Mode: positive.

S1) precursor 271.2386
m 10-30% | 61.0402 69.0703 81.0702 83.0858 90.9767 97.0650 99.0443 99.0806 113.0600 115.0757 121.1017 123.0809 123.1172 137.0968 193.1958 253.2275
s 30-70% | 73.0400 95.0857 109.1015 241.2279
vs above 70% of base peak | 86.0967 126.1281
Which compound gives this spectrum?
Best formula C15H30N2O2 as [M+H]+; not identified further. RT 209 s.
Annotated peaks: 69.0703 C5H9+ | 73.0400 C2H5N2O+ | 81.0702 C6H9+ | 83.0858 C6H11+ | 86.0967 C5H12N+ | 95.0857 C7H11+ | 97.0650 C6H9O+ | 99.0443 C5H7O2+ | 99.0806 C6H11O+ | 109.1015 C8H13+ | 113.0600 C6H9O2+ | 115.0757 C6H11O2+ | 121.1017 C9H13+ | 123.1172 C9H15+ | 126.1281 C8H16N+ | 137.0968 C9H13O+ | 193.1958 C14H25+ | 241.2279 C14H29N2O+ | 253.2275 C15H29N2O+

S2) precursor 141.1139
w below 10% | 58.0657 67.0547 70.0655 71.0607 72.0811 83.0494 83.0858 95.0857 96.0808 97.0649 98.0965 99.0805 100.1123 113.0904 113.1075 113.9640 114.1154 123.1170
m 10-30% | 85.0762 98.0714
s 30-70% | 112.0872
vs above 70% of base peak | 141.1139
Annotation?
C6H13N4+; most likely C6H12N4 as [M+H]+. No structure assigned. RT 213 s.
Chance of each structure for C6H12N4 [M+H]+: Methenamine, C1N2CN3CN1CN(C2)C3, p=30% | 1,3,5,7-tetrazatricyclo[5.1.1.13,5]decane, C1N2CN1CN1CN(C1)C2, p=15% | 1,3,6,8-tetrazatricyclo[4.3.1.03,8]decane, C1CN2CN3CN1CN2C3, p=5% | none of these, p=50%
Annotated peaks: 58.0657 C3H8N+ | 70.0655 C4H8N+ | 71.0607 C3H7N2+ | 72.0811 C4H10N+ | 85.0762 C4H9N2+ | 98.0714 C4H8N3+ | 112.0872 C5H10N3+ | 141.1139 C6H13N4+ (precursor)

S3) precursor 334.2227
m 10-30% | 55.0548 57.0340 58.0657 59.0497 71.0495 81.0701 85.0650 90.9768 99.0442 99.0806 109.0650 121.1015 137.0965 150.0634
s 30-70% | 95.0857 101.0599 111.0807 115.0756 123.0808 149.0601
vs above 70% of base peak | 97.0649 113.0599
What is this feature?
The ion is C16H32NO6+. RT 200 s.
Annotated peaks: 55.0548 C4H7+ | 57.0340 C3H5O+ | 59.0497 C3H7O+ | 71.0495 C4H7O+ | 81.0701 C6H9+ | 85.0650 C5H9O+ | 95.0857 C7H11+ | 97.0649 C6H9O+ | 99.0442 C5H7O2+ | 99.0806 C6H11O+ | 101.0599 C5H9O2+ | 109.0650 C7H9O+ | 111.0807 C7H11O+ | 113.0599 C6H9O2+ | 115.0756 C6H11O2+ | 121.1015 C9H13+ | 137.0965 C9H13O+ | 149.0601 C9H9O2+

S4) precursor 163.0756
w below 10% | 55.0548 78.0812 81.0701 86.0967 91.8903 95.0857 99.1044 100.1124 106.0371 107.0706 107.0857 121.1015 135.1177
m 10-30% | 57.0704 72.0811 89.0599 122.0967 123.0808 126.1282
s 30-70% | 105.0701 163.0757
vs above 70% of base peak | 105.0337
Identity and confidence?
The ion is C10H11O2+. RT 205 s.
Chance of each structure for C10H10O2 [M+H]+: Allyl benzoate, C=CCOC(=O)c1ccccc1, p=34% | Benzoylacetone, CC(=O)CC(=O)c1ccccc1, p=13% | none of these, p=53%
Annotated peaks: 55.0548 C4H7+ | 81.0701 C6H9+ | 105.0337 C7H5O+ | 105.0701 C8H9+ | 107.0857 C8H11+ | 163.0757 C10H11O2+ (precursor)

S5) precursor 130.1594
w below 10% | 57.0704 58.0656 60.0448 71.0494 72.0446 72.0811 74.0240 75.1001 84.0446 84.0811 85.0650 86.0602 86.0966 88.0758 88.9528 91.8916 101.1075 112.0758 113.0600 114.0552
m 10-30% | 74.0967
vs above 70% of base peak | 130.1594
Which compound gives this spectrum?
The ion is C8H20N+. Class: Organonitrogen compounds. RT 203 s.
Annotated peaks: 57.0704 C4H9+ | 58.0656 C3H8N+ | 72.0811 C4H10N+ | 74.0967 C4H12N+ | 86.0966 C5H12N+ | 130.1594 C8H20N+ (precursor)

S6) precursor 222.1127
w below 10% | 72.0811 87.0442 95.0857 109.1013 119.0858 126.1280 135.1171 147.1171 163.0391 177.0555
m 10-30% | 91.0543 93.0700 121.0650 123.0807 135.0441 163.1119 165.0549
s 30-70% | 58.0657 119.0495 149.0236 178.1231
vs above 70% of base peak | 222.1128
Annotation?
The ion is C12H16NO3+. RT 197 s.
Annotated peaks: 58.0657 C3H8N+ | 72.0811 C4H10N+ | 87.0442 C4H7O2+ | 91.0543 C7H7+ | 93.0700 C7H9+ | 95.0857 C7H11+ | 109.1013 C8H13+ | 119.0495 C8H7O+ | 119.0858 C9H11+ | 121.0650 C8H9O+ | 135.0441 C8H7O2+ | 135.1171 C10H15+ | 147.1171 C11H15+ | 149.0236 C8H5O3+ | 163.0391 C9H7O3+ | 163.1119 C11H15O+ | 165.0549 C9H9O3+ | 177.0555 C10H9O3+ | 178.1231 C11H16NO+ | 222.1128 C12H16NO3+ (precursor)

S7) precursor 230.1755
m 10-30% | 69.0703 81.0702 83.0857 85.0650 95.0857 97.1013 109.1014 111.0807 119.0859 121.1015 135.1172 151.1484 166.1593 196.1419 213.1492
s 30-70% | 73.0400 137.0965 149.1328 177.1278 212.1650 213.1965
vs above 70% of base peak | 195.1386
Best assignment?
The ion is C12H24NO3+. RT 214 s.
Annotated peaks: 69.0703 C5H9+ | 81.0702 C6H9+ | 83.0857 C6H11+ | 85.0650 C5H9O+ | 95.0857 C7H11+ | 97.1013 C7H13+ | 109.1014 C8H13+ | 111.0807 C7H11O+ | 119.0859 C9H11+ | 121.1015 C9H13+ | 135.1172 C10H15+ | 137.0965 C9H13O+ | 149.1328 C11H17+ | 151.1484 C11H19+ | 166.1593 C11H20N+ | 177.1278 C12H17O+ | 195.1386 C12H19O2+ | 212.1650 C12H22NO2+ | 213.1492 C12H21O3+

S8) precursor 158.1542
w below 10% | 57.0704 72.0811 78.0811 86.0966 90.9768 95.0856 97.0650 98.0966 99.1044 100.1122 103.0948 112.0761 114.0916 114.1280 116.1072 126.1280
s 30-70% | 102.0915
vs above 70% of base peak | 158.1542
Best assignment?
C9H20NO+; most likely C9H19NO as [M+H]+. No structure assigned. RT 204 s.
Annotated peaks: 57.0704 C4H9+ | 72.0811 C4H10N+ | 86.0966 C5H12N+ | 102.0915 C5H12NO+ | 126.1280 C8H16N+ | 158.1542 C9H20NO+ (precursor)

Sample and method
MS platform: Q Exactive
This injection: run type: blank
Title: U19 T1000 Serum Untargeted Metabolomics
